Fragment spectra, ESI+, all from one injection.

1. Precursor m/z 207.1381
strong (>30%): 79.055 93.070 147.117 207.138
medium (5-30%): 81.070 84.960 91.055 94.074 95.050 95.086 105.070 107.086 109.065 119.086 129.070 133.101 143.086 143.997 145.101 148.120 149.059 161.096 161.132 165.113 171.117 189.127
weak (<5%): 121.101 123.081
The ion is C13H19O2+. Estimated probability 1.00. Retention 232 s.
Peaks:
207.138 precursor
189.127 C13H17O+ (loss of H2O)
171.117 C13H15+ (loss of 2 H2O)
161.132 C12H17+ (loss of CH2O2)
161.096 C11H13O+ (loss of C2H6O)
149.059 C9H9O2+ (loss of C4H10)
147.117 C11H15+ (loss of C2H4O2)
145.101 C11H13+ (loss of C2H6O2)
143.086 C11H11+ (loss of C2H8O2)
129.070 C10H9+ (loss of C3H10O2)
123.081 C8H11O+ (loss of C5H8O)
119.086 C9H11+ (loss of C4H8O2)
109.065 C7H9O+ (loss of C6H10O)
107.086 C8H11+
105.070 C8H9+
95.086 C7H11+
95.050 C6H7O+
93.070 C7H9+
91.055 C7H7+
81.070 C6H9+
79.055 C6H7+

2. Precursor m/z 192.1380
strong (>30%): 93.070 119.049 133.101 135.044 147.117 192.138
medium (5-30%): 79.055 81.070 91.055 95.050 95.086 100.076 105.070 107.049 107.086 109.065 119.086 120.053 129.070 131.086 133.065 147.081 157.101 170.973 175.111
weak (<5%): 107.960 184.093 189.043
The ion is C12H18NO+. Estimated probability 1.00. Retention 232 s.
Peaks:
192.138 precursor
175.111 C12H15O+ (loss of NH3)
157.101 C12H13+ (loss of H2O + NH3)
147.117 C11H15+ (loss of CH3NO)
147.081 C10H11O+ (loss of C2H7N)
133.065 C9H9O+ (loss of C3H9N)
131.086 C10H11+ (loss of C2H7NO)
129.070 C10H9+ (loss of C2H9NO)
119.086 C9H11+ (loss of C3H7NO)
119.049 C8H7O+ (loss of C4H11N)
109.065 C7H9O+ (loss of C5H9N)
107.086 C8H11+ (loss of C4H7NO)
107.049 C7H7O+ (loss of C5H11N)
105.070 C8H9+ (loss of C4H9NO)
100.076 C5H10NO+ (loss of C7H8)
95.086 C7H11+ (loss of C5H7NO)
95.050 C6H7O+ (loss of C6H11N)
93.070 C7H9+ (loss of C5H9NO)
91.055 C7H7+
81.070 C6H9+
79.055 C6H7+

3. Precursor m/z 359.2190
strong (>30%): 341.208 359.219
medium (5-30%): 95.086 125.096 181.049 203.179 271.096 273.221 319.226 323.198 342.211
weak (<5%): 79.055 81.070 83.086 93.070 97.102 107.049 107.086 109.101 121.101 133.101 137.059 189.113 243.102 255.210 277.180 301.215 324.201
C20H32NaO4+; most likely C20H32O4 as [M+Na]+. No structure assigned. Estimated probability 1.00. Retention 233 s.
Peaks:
359.219 precursor
341.208 C20H30NaO3+ (loss of H2O)
319.226 C20H31O3+ (loss of HNaO)
277.180 C17H25O3+ (loss of C3H7NaO)
273.221 C19H29O+ (loss of CH3NaO3)
203.179 C15H23+
189.113 C9H17O4+
181.049 C9H9O4+
137.059 C8H9O2+
125.096 C8H13O+
109.101 C8H13+
107.086 C8H11+
107.049 C7H7O+
97.102 C7H13+
95.086 C7H11+
93.070 C7H9+
83.086 C6H11+
81.070 C6H9+
79.055 C6H7+
Ranked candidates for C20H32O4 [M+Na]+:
Prostaglandin A1, CCCCCC(O)C=CC1C=CC(=O)C1CCCCCCC(=O)O (0.30)
CC(C)=CCCC(=CCCC(C)=CCCC(=CCO)CO)C(=O)O (0.07)
something else (0.63)

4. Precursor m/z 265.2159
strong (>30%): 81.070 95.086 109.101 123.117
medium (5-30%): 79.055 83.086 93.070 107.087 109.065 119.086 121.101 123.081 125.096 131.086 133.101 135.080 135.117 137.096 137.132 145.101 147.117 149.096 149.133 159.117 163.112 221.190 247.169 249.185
Unassigned. Retention 233 s.

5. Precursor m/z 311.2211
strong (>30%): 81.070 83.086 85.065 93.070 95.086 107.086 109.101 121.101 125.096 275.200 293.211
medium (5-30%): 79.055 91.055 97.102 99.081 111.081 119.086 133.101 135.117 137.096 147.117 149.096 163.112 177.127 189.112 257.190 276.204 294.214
The ion is C18H31O4+. Estimated probability 1.00. Retention 233 s.
Peaks:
293.211 C18H29O3+ (loss of H2O)
275.200 C18H27O2+ (loss of 2 H2O)
257.190 C18H25O+ (loss of 3 H2O)
189.112 C9H17O4+
177.127 C12H17O+
163.112 C11H15O+
149.096 C10H13O+
147.117 C11H15+
137.096 C9H13O+
125.096 C8H13O+
119.086 C9H11+
111.081 C7H11O+
109.101 C8H13+
107.086 C8H11+
99.081 C6H11O+
97.102 C7H13+
95.086 C7H11+
93.070 C7H9+
91.055 C7H7+
85.065 C5H9O+
83.086 C6H11+
81.070 C6H9+
79.055 C6H7+

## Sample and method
Study organism: Homo sapiens
MS platform: Q Exactive
Preparation in this study: Soil swab extracts analysed by LC-MS/MS on a Q Exactive; injection blanks and an extraction blank included.
Health: post rupture
Material: soil beneath corpse left hip
Setting: pine forest
Treatment: corpse decomposition
Time: 16 days since placement
Title: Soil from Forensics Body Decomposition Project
Tags: Corpse, Swab, Decomposition
MassIVE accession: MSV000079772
